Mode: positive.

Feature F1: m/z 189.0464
189.0468/856 <C12H10Cl+ (precursor)>;154.0778/999 <C12H10+•>;153.0701/448 <C12H9+ (loss of HCl)>;152.0622/81
ID: Composition C12H10Cl+; not identified further. (p = 0.99). Retention time: 2.3 min.
Ranked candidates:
  0.14 1-(8-chloronaphthalen-1-yl)ethanol, CC(O)c1cccc2cccc(Cl)c12 as [M+H-H2O]+
  0.05 Clc1ccc(-c2ccccc2)cc1 as [M+H]+
  0.81 something else

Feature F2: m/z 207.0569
207.0573/560 <C12H12ClO+ (precursor)>;189.0466/55 <C12H10Cl+ (loss of H2O)>;179.0623/307 <C11H12Cl+ (loss of CO)>;165.0103/104 <C9H6ClO+ (loss of C3H6)>;163.0310/96 <C10H8Cl+ (loss of C2H4O)>;
154.0778/42;151.0310/65 <C9H8Cl+ (loss of C3H4O)>;144.0936/29;141.0103/66 <C7H6ClO+ (loss of C5H6)>;138.9947/85 <C7H4ClO+ (loss of C5H8)>;
129.0699/26;125.0155/999 <C7H6Cl+ (loss of C5H6O)>;95.0496/34;67.0549/102 <C5H7+ (loss of C7H5ClO)>
ID: Composition C12H12ClO+; not identified further. Possibly formed in the source. (p = 0.99). Retention time: 2.3 min.

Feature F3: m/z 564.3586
547.3330/143 <C24H51O13+ (loss of NH3)>;221.1383/57 <C10H21O5+>;177.1123/257 <C8H17O4+>;133.0861/663 <C6H13O3+>;131.0706/40 <C6H11O3+>;
129.1026/84;110.0717/53;89.0602/999 <C4H9O2+>;87.0446/113 <C4H7O2+>;86.0970/123;
84.0814/150;84.0451/41;72.0814/84;70.0658/236
ID: Composition C24H54NO13+; not identified further. (p = 1.00). Retention time: 2.3 min.

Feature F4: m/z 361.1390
361.1389/985 <C18H21N2O6+ (precursor)>;343.1287/227 <C18H19N2O5+ (loss of H2O)>;333.1444/264 <C17H21N2O5+ (loss of CO)>;301.1180/501;283.1076/421 <C16H15N2O3+ (loss of C2H6O3)>;
273.1232/999 <C15H17N2O3+ (loss of C3H4O3)>;255.1128/529 <C15H15N2O2+ (loss of C3H6O4)>;241.0971/156 <C14H13N2O2+ (loss of C4H8O4)>;227.1179/237 <C14H15N2O+ (loss of C4H6O5)>;213.1023/297 <C13H13N2O+ (loss of C5H8O5)>;
200.0945/250 <C12H12N2O+•>;199.1232/239 <C13H15N2+ (loss of C5H6O6)>;199.0867/175 <C12H11N2O+ (loss of C6H10O5)>;185.1077/130 <C12H13N2+ (loss of C6H8O6)>
ID: Ion C18H21N2O6+, likely [M+H]+ of C18H20N2O6; structure open. (p = 0.94). Retention time: 2.3 min.
Ranked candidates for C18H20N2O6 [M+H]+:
  0.09 CC1=C(CCC(=O)O)C(=Cc2[nH]c(C=O)c(C)c2CCC(=O)O)NC1=O (in silico)
  0.03 Cc1c(-c2[nH]c(C=O)c(CCC(=O)O)c2C)[nH]c(C=O)c1CCC(=O)O (in silico)
  0.03 Cc1c(C=O)[nH]c(-c2[nH]c(C=O)c(C)c2CCC(=O)O)c1CCC(=O)O (in silico)
  0.85 something else

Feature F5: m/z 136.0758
136.0759/394 <C8H10NO+ (precursor)>;95.0495/21;94.0657/999 <C6H8N+ (loss of C2H2O)>;91.0548/58 <C7H7+ (loss of CH3NO)>
ID: Composition C8H10NO+; not identified further. (p = 1.00). Retention time: 2.3 min.

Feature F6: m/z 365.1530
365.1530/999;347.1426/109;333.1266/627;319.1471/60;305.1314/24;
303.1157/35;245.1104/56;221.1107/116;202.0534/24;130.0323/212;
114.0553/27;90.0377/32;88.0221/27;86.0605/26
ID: Unknown. Retention time: 2.3 min.

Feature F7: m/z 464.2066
308.0910/795 <C10H18N3O6S+ (loss of C9H16O2)>;233.0592/218;179.0487/985 <C5H11N2O3S+>;162.0222/472 <C5H8NO3S+>;144.0115/142;
139.1119/951 <C9H15O+>;130.0502/213 <C5H8NO3+>;116.0168/208 <C4H6NOS+>;86.0970/167 <C5H12N+>;84.0450/359 <C4H6NO+>;
83.0498/239 <C5H7O+>;76.0222/999 <C2H6NS+>;72.0814/185;70.0659/232
ID: [M+H]+ of C19H33N3O8S. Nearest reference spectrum 4-hydroxynonenal glutathione, CCCCCC(O)C(CC=O)SCC(NC(=O)CCC(N)C(=O)O)C(=O)NCC(=O)O; the fit is partial, so an isomer is as likely. Retention time: 2.3 min.

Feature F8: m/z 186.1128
186.1128/610 <C9H16NO3+ (precursor)>;140.1071/999 <C8H14NO+ (loss of CH2O2)>;122.0967/171 <C8H12N+ (loss of CH2O2 + H2O)>;112.1124/53 <C7H14N+ (loss of C2H2O3)>;98.0605/58 <C5H8NO+ (loss of C4H8O2)>;
86.0970/65 <C5H12N+ (loss of C4H4O3)>;84.0814/165 <C5H10N+ (loss of C4H6O3)>;84.0449/121 <C4H6NO+ (loss of C5H10O2)>;80.0501/124 <C5H6N+ (loss of C4H10O3)>;74.0243/27;
72.0450/39;70.0294/57 <C3H4NO+ (loss of C6H12O2)>;69.0705/30;68.0502/32
ID: Composition C9H16NO3+; not identified further. (p = 1.00). Retention time: 2.3 min.

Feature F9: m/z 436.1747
436.1716/97 <C17H30N3O8S+ (precursor)>;361.1427/74 <C15H25N2O6S+ (loss of C2H5NO2)>;307.1325/82 <C12H23N2O5S+ (loss of C5H7NO3)>;289.1215/491 <C12H21N2O4S+ (loss of C5H9NO4)>;232.1002/100;
204.1054/225 <C9H18NO2S+>;179.0486/262 <C5H11N2O3S+>;162.0220/224 <C5H8NO3S+>;144.0115/86 <C5H6NO2S+>;142.0324/69 <C6H8NOS+>;
116.0168/190 <C4H6NOS+>;84.0449/181 <C4H6NO+>;76.0222/999 <C2H6NS+>;58.9958/153 <C2H3S+>
ID: Ion C17H30N3O8S+, likely [M+H]+ of C17H29N3O8S; structure open. (p = 0.94). Retention time: 2.3 min.
Ranked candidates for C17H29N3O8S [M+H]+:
  0.30 CCCC(O)C(CC=O)SCC(NC(=O)CCC(N)C(=O)O)C(=O)NCC(=O)O
  0.03 CCCCCC(O)C(=O)NC(CCC(=O)NC(CS)C(=O)NCC(=O)O)C(=O)O (in silico)
  0.67 something else

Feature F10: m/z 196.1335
196.1333/118 <C11H18NO2+ (precursor)>;178.1227/20;154.1227/999 <C9H16NO+ (loss of C2H2O)>;137.0962/557 <C9H13O+ (loss of C2H5NO)>;136.1122/119 <C9H14N+ (loss of C2H4O2)>;
119.0857/41 <C9H11+ (loss of C2H7NO2)>;109.1015/199 <C8H13+ (loss of C3H5NO2)>;109.0651/563 <C7H9O+ (loss of C4H9NO)>;95.0860/23;91.0547/24;
81.0705/29;69.0705/29;67.0549/46 <C5H7+ (loss of C6H11NO2)>;60.0451/73 <C2H6NO+ (loss of C9H12O)>
ID: Composition C11H18NO2+; not identified further. (p = 1.00). Retention time: 2.4 min.

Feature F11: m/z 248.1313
248.1317/110 <C11H22NO3S+ (precursor)>;159.0839/999 <C8H15OS+ (loss of C3H7NO2)>;127.1120/343 <C8H15O+ (loss of C3H7NO2S)>;122.0273/583 <C3H8NO2S+ (loss of C8H14O)>;109.1015/136 <C8H13+ (loss of C3H9NO3S)>;
105.0010/43 <C3H5O2S+ (loss of C8H17NO)>;97.1018/37;89.0060/123 <C3H5OS+ (loss of C8H17NO2)>;76.0222/91 <C2H6NS+ (loss of C9H16O3)>;71.0862/62 <C5H11+ (loss of C6H11NO3S)>;
67.0549/178 <C5H7+ (loss of C6H15NO3S)>;58.9958/33;57.0342/69 <C3H5O+ (loss of C8H17NO2S)>;55.0550/42 <C4H7+ (loss of C7H15NO3S)>
ID: Ion C11H22NO3S+, likely [M+H]+ of C11H21NO3S; structure open. (p = 0.99). Retention time: 2.4 min.
Ranked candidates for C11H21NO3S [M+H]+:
  0.16 CCCCCC(=O)CCSCC(N)C(=O)O (in silico)
  0.84 something else

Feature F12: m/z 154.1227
154.1227/999 <C9H16NO+ (precursor)>;137.0962/902 <C9H13O+ (loss of NH3)>;136.1122/375 <C9H14N+ (loss of H2O)>;119.0858/185 <C9H11+ (loss of H2O + NH3)>;112.9670/119;
109.1015/869 <C8H13+ (loss of CH3NO)>;109.0651/872 <C7H9O+ (loss of C2H7N)>;95.0860/119 <C7H11+ (loss of C2H5NO)>;95.0496/99 <C6H7O+ (loss of C3H9N)>;91.0547/97 <C7H7+ (loss of C2H9NO)>;
81.0705/135 <C6H9+ (loss of C3H7NO)>;71.9409/168;69.0705/167 <C5H9+ (loss of C4H7NO)>;67.0549/289 <C5H7+ (loss of C4H9NO)>
ID: Composition C9H16NO+; not identified further. (p = 0.99). Retention time: 2.4 min.

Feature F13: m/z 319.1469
319.1472/999 <C17H23N2O2S+ (precursor)>;221.1107/327 <C12H17N2S+ (loss of C5H6O2)>;205.0797/18 <C11H13N2S+ (loss of C6H10O2)>;188.0743/37 <C8H14NO2S+ (loss of C9H9N)>;170.0634/17 <C8H12NOS+ (loss of C9H11NO)>;
164.0532/14 <C9H10NS+ (loss of C8H13NO2)>;147.0919/13 <C9H11N2+ (loss of C8H12O2S)>;130.0323/184 <C5H8NOS+ (loss of C12H15NO)>;100.0761/17 <C5H10NO+>;99.0445/36 <C5H7O2+>;
98.0605/25 <C5H8NO+>;90.0377/58 <C3H8NS+>;71.0498/25 <C4H7O+>;58.0659/24 <C3H8N+>
ID: Precursor ion composition C17H23N2O2S+; no structure assigned. Retention time: 2.4 min.

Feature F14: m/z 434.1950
359.1633/210;305.1528/170;287.1422/832;202.1262/201 <C10H20NOS+>;179.0486/354;
162.0220/255;159.0839/999 <C8H15OS+>;127.1120/262 <C8H15O+>;109.1015/118 <C8H13+>;99.0809/121 <C6H11O+>;
84.0449/177 <C4H6NO+>;76.0222/662 <C2H6NS+>;71.0862/120 <C5H11+>;67.0549/138 <C5H7+>
ID: Ion C18H32N3O7S+, likely [M+H]+ of C18H31N3O7S; structure open. (p = 0.97). Retention time: 2.4 min.
Ranked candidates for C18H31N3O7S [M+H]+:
  0.21 CCCCCC(=O)CCSCC(NC(=O)CCC(N)C(=O)O)C(=O)NCC(=O)O (in silico)
  0.79 something else

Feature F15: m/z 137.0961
137.0964/225 <C9H13O+ (precursor)>;119.0607/37;119.0355/42;110.0353/39;109.1016/32;
109.0652/999 <C7H9O+ (loss of C2H4)>;95.0860/39;94.0411/38;93.0703/41 <C7H9+ (loss of C2H4O)>;91.0548/85 <C7H7+ (loss of C2H6O)>;
81.0704/91 <C6H9+ (loss of C3H4O)>;81.0342/31;79.0549/42 <C6H7+ (loss of C3H6O)>;67.0549/78 <C5H7+ (loss of C4H6O)>
ID: Composition C9H13O+; not identified further. (p = 1.00) Co-elutes with F10, which gives this ion as a fragment: possibly formed in the source. Retention time: 2.4 min.

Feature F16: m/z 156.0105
156.0110/79 <C6H6NO2S+ (precursor)>;138.9949/27;110.0604/331;108.0447/999 <C6H6NO+ (loss of OS)>;96.0449/38;
92.0499/656 <C6H6N+ (loss of O2S)>;80.0501/65 <C5H6N+ (loss of CO2S)>;79.0184/33;78.0344/28;68.0502/207 <C4H6N+ (loss of C2O2S)>;
65.0393/433 <C5H5+ (loss of CHNO2S)>
ID: Composition C6H6NO2S+; not identified further. (p = 1.00). Retention time: 2.4 min.

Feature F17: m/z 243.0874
243.0875/999 <C12H11N4O2+ (precursor)>;216.0768/252 <C11H10N3O2+ (loss of HCN)>;200.0820/39 <C11H10N3O+ (loss of HNCO)>;198.0664/123 <C11H8N3O+ (loss of CH3NO)>;172.0870/341 <C10H10N3+ (loss of C2HNO2)>;
170.0711/38 <C10H8N3+ (loss of C2H3NO2)>;161.0959/16;145.0761/41 <C9H9N2+ (loss of C3H2N2O2)>;127.0755/29;119.0855/15;
95.0495/15;91.0545/17;85.0653/19;81.0705/15
ID: Neutral formula C12H10N4O2 ([M+H]+); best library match lumichrome, SMILES Cc1cc2nc3[nH]c(=O)[nH]c(=O)c3nc2cc1C. Retention time: 2.4 min.

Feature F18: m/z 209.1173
209.1169/671 <C12H17O3+ (precursor)>;191.1067/999 <C12H15O2+ (loss of H2O)>;149.0963/230 <C10H13O+ (loss of C2H4O2)>;149.0601/364 <C9H9O2+ (loss of C3H8O)>;147.0805/543 <C10H11O+ (loss of C2H6O2)>;
127.0124/779;119.0859/431 <C9H11+ (loss of C3H6O3)>;109.0651/344 <C7H9O+ (loss of C5H8O2)>;95.0494/250 <C6H7O+ (loss of C6H10O2)>;93.0704/307 <C7H9+ (loss of C5H8O3)>;
91.0547/320 <C7H7+ (loss of C5H10O3)>;81.0705/457 <C6H9+ (loss of C6H8O3)>;79.0549/323 <C6H7+ (loss of C6H10O3)>;67.0549/328 <C5H7+ (loss of C7H10O3)>
ID: Composition C12H17O3+; not identified further. (p = 0.91). Retention time: 2.4 min.

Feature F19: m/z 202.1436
202.1441/24 <C10H20NO3+ (precursor)>;156.1387/33;118.0866/759 <C5H12NO2+ (loss of C5H8O)>;85.0653/39;72.0815/999 <C4H10N+ (loss of C6H10O3)>;
57.0707/837 <C4H9+ (loss of C6H11NO3)>;55.0551/32
ID: Ion C10H20NO3+, likely [M+H]+ of C10H19NO3; structure open. Class: Carboxylic acids and derivatives. (p = 0.99). Retention time: 2.4 min.
Ranked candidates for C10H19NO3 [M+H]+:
  0.07 3-methyl-2-(2-methylbutanoylamino)butanoic acid, CCC(C)C(=O)NC(C(=O)O)C(C)C (in silico)
  0.04 CC(C)CC(=O)NC(C(=O)O)C(C)C
  0.89 something else

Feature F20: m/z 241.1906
241.1914/999 <C13H25N2O2+ (precursor)>;143.1181/103 <C7H15N2O+ (loss of C6H10O)>;129.0480/34;128.0159/46;127.0126/42;
116.1073/235 <C6H14NO+ (loss of C7H11NO)>;100.1125/107 <C6H14N+ (loss of C7H11NO2)>;98.0969/141 <C6H12N+ (loss of C7H13NO2)>;83.0862/81 <C6H11+ (loss of C7H14N2O2)>;81.0705/295 <C6H9+ (loss of C7H16N2O2)>;
79.0547/47 <C6H7+ (loss of C7H18N2O2)>;67.0550/29 <C5H7+ (loss of C8H18N2O2)>;61.0404/160;55.0551/47 <C4H7+ (loss of C9H18N2O2)>
ID: Composition C13H25N2O2+; not identified further. (p = 1.00). Retention time: 2.4 min.

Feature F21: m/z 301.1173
301.1176/424 <C16H17N2O4+ (precursor)>;283.1077/999 <C16H15N2O3+ (loss of H2O)>;255.1129/962 <C15H15N2O2+ (loss of CH2O2)>;241.0973/960 <C14H13N2O2+ (loss of C2H4O2)>;240.0892/245 <C14H12N2O2+•>;
229.0970/138;227.1180/318 <C14H15N2O+ (loss of C2H2O3)>;227.0829/114 <C13H11N2O2+ (loss of C3H6O2)>;226.0738/379 <C13H10N2O2+•>;225.0661/120 <C13H9N2O2+ (loss of C3H8O2)>;
213.1025/198 <C13H13N2O+ (loss of C3H4O3)>;212.0932/181 <C10H14NO4+ (loss of C6H3N)>;210.0913/84 <C14H12NO+ (loss of C2H5NO3)>;198.0784/134
ID: Ion C16H17N2O4+, likely [M+H]+ of C16H16N2O4; structure open. (p = 0.88). Retention time: 2.5 min.
Ranked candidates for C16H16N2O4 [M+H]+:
  0.16 C=CC1=C(C)C(=CC2=NC(=O)C(CCC(=O)O)=C2C)NC1=O
  0.84 something else

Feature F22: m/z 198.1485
198.1491/999 <C11H20NO2+ (precursor)>;170.1542/171 <C10H20NO+ (loss of CO)>;153.1276/277 <C10H17O+ (loss of CH3NO)>;152.1435/480 <C10H18N+ (loss of CH2O2)>;135.1171/599 <C10H15+ (loss of CH5NO2)>;
107.0860/266 <C8H11+ (loss of C3H9NO2)>;97.0653/216 <C6H9O+ (loss of C5H11NO)>;95.0861/148 <C7H11+ (loss of C4H9NO2)>;93.0704/292 <C7H9+ (loss of C4H11NO2)>;83.0862/137 <C6H11+ (loss of C5H9NO2)>;
81.0705/182 <C6H9+ (loss of C5H11NO2)>;79.0549/162 <C6H7+ (loss of C5H13NO2)>;69.0706/745 <C5H9+ (loss of C6H11NO2)>;67.0550/187 <C5H7+ (loss of C6H13NO2)>
ID: Composition C11H20NO2+; not identified further. (p = 1.00). Retention time: 2.5 min.

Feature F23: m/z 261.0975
261.0979/239 <C12H13N4O3+ (precursor)>;215.1057/28;148.0758/75 <C9H10NO+ (loss of C3H3N3O2)>;147.0685/38;119.0733/31;
118.0656/63 <C8H8N+ (loss of C4H5N3O3)>;107.0495/191 <C7H7O+ (loss of C5H6N4O2)>;95.0496/57 <C6H7O+ (loss of C6H6N4O2)>;91.0548/999 <C7H7+ benzyl/tropylium>;79.0549/58 <C6H7+ (loss of C6H6N4O3)>;
69.9938/21;69.0454/40 <C3H5N2+ (loss of C9H8N2O3)>;54.0347/39 <C3H4N+>
ID: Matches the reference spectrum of Benznidazole. Formula C12H12N4O3, ion [M+H]+, structure O=C(Cn1ccnc1[N+](=O)[O-])NCc1ccccc1. Retention time: 2.5 min.

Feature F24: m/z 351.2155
351.2170/463 <C20H31O5+ (precursor)>;333.2057/380;315.1950/480;181.0865/345 <C10H13O3+ (loss of C10H18O2)>;129.0549/591 <C6H9O3+>;
111.0443/604 <C6H7O2+>;105.0702/344 <C8H9+>;101.0602/999 <C5H9O2+>;93.0705/406 <C7H9+>;91.0548/483 <C7H7+>;
83.0497/629 <C5H7O+>;69.0706/351 <C5H9+>;67.0549/500 <C5H7+>;55.0551/579 <C4H7+>
ID: C20H30O5, [M+H]+, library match (level 2). SMILES O=C(O)CCCC=C1CC2C(CC(O)C2C=CC(O)CC=CCC)O1. Retention time: 2.5 min.

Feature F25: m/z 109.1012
109.1016/749 <C8H13+ (precursor)>;107.0862/44;98.0141/48;86.0070/65;81.0705/499 <C6H9+ (loss of C2H4)>;
81.0341/55;79.0549/199 <C6H7+ (loss of C2H6)>;74.9984/39;69.9307/76;69.0706/31;
67.0550/999 <C5H7+ (loss of C3H6)>;65.0394/40;55.0551/92 <C4H7+ (loss of C4H6)>;53.0395/53 <C4H5+ (loss of C4H8)>
ID: Composition C8H13+; not identified further. Possibly formed in the source. (p = 1.00). Retention time: 2.5 min.

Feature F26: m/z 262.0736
262.0751/318 <C10H16NO5S+ (precursor)>;245.1576/88;218.0485/39;216.0692/467 <C9H14NO3S+ (loss of CH2O2)>;202.0536/265 <C8H12NO3S+ (loss of C2H4O2)>;
175.0302/40;174.0587/121 <C7H12NO2S+ (loss of C3H4O3)>;170.0814/999 <C8H12NO3+ (loss of C2H4O2S)>;102.0377/41 <C4H8NS+ (loss of C6H8O5)>;98.0605/56 <C5H8NO+ (loss of C5H8O4S)>;
92.0581/54;91.0547/65 <C7H7+ (loss of C3H9NO5S)>;86.0065/51 <C3H4NS+ (loss of C7H12O5)>;84.0451/105 <C4H6NO+ (loss of C6H10O4S)>
ID: Composition C10H16NO5S+; not identified further. (p = 0.97). Retention time: 2.5 min.
Ranked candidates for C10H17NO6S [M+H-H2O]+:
  0.06 O=C(O)CCCC(NC(CCS)C(=O)O)C(=O)O
  0.04 CSCCC(NC(CCC(=O)O)C(=O)O)C(=O)O
  0.90 something else

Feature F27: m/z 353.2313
353.2322/182 <C20H33O5+ (precursor)>;335.2216/185 <C20H31O4+ (loss of H2O)>;317.2111/482 <C20H29O3+ (loss of 2 H2O)>;189.1640/274 <C14H21+ (loss of C6H12O5)>;181.0861/285 <C10H13O3+ (loss of C10H20O2)>;
129.0549/451 <C6H9O3+>;119.0858/212 <C9H11+>;111.0444/850 <C6H7O2+>;101.0602/999 <C5H9O2+>;93.0704/266 <C7H9+>;
91.0548/326 <C7H7+>;83.0497/565 <C5H7O+>;71.0862/232 <C5H11+>;55.0550/732 <C4H7+>
ID: Composition C20H33O5+; not identified further. (p = 1.00). Retention time: 2.5 min.

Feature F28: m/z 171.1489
171.1494/999 <C9H19N2O+ (precursor)>;153.0911/19;143.0853/25;129.0706/23;125.0963/16;
111.0444/17;107.0862/17;95.0860/16;93.0703/20;89.0715/728 <C3H9N2O+ (loss of C6H10)>;
83.0862/209 <C6H11+ (loss of C3H8N2O)>;72.0451/778 <C3H6NO+ (loss of C6H13N)>;69.9081/18;55.0551/134 <C4H7+ (loss of C5H12N2O)>
ID: Ion C9H19N2O+, likely [M+H]+ of C9H18N2O; structure open. (p = 0.91). Retention time: 2.5 min.
Ranked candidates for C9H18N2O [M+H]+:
  0.40 3-Cyclohexyl-1,1-dimethylurea, CN(C)C(=O)NC1CCCCC1
  0.60 something else

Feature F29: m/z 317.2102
317.2112/999 <C20H29O3+ (precursor)>;299.2006/276 <C20H27O2+ (loss of H2O)>;189.1642/368;181.0862/511 <C10H13O3+ (loss of C10H16)>;173.1327/248;
131.0858/188 <C10H11+ (loss of C10H18O3)>;129.0550/405 <C6H9O3+ (loss of C14H20)>;121.0652/613 <C8H9O+ (loss of C12H20O2)>;117.0703/273 <C9H9+>;111.0445/712 <C6H7O2+>;
101.0602/893 <C5H9O2+>;91.0549/210 <C7H7+>;83.0498/505 <C5H7O+>;55.0551/755 <C4H7+>
ID: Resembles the [M+H]+ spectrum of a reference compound (CCC=CCC(O)C=CC1C(O)CC2OC(=CCCCC(=O)O)CC21, m/z 351.2166); the precursor differs by -H2O2. Ion C20H29O3+, neutral C20H28O3. The link is tentative. May be an in-source fragment of F27. Retention time: 2.5 min.

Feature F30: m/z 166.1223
166.1228/727 <C10H16NO+ (precursor)>;151.0629/116;149.0965/26;125.0153/31;124.0867/22;
121.1016/29;120.0811/376 <C8H10N+ (loss of C2H6O)>;107.0859/45 <C8H11+ (loss of C2H5NO)>;103.0547/27;95.0861/757 <C7H11+ (loss of C3H5NO)>;
93.0704/28;72.0451/999 <C3H6NO+ (loss of C7H10)>;67.0549/32;55.0187/89 <C3H3O+ (loss of C7H13N)>
ID: Composition C10H16NO+; not identified further. (p = 1.00). Retention time: 2.5 min.

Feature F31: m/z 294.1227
294.1238/999 <C17H16N3O2+ (precursor)>;277.1211/430 <C17H15N3O+•>;276.1133/547 <C17H14N3O+ (loss of H2O)>;262.0974/37 <C16H12N3O+ (loss of CH4O)>;261.1023/61;
249.1016/48;248.1182/36 <C16H14N3+ (loss of CH2O2)>;216.0770/108 <C11H10N3O2+ (loss of C6H6)>;188.0817/147 <C10H10N3O+ (loss of C7H6O)>;161.0709/49 <C9H9N2O+ (loss of C8H7NO)>;
130.0657/32 <C9H8N+ (loss of C8H8N2O2)>;120.0447/33 <C7H6NO+ (loss of C10H10N2O)>;91.0550/74 <C7H7+>;72.0815/73
ID: Composition C17H16N3O2+; not identified further. (p = 0.99). Retention time: 2.5 min.

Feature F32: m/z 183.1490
156.1384/78 <C9H18NO+ (loss of HCN)>;100.0762/808 <C5H10NO+ (loss of C5H9N)>;84.0814/32;83.0497/111 <C5H7O+ (loss of C5H12N2)>;72.0815/999 <C4H10N+ (loss of C6H9NO)>;
57.0707/399 <C4H9+ (loss of C6H10N2O)>;55.0550/66 <C4H7+ (loss of C6H12N2O)>
ID: Composition C10H19N2O+; not identified further. (p = 1.00). Retention time: 2.5 min.

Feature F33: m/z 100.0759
100.0762/939 <C5H10NO+ (precursor)>;83.0497/781 <C5H7O+ (loss of NH3)>;72.0815/60 <C4H10N+ (loss of CO)>;57.0707/751 <C4H9+ (loss of HNCO)>;55.0550/999 <C4H7+ (loss of CH3NO)>;
53.0394/25
ID: Composition C5H10NO+; not identified further. (p = 1.00). Retention time: 2.5 min.

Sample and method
Source: Mus musculus
Acquired on: Q Exactive Plus
Preparation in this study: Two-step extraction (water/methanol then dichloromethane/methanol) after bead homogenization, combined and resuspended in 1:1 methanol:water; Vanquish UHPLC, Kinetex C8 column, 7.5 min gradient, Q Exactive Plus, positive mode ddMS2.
Health: influenza
Latitude and longitude as deposited: 35.19 N, 97.44 W
Material: lung tissue
Method: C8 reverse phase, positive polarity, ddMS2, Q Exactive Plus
Treatment: influenza A virus infection
Extract: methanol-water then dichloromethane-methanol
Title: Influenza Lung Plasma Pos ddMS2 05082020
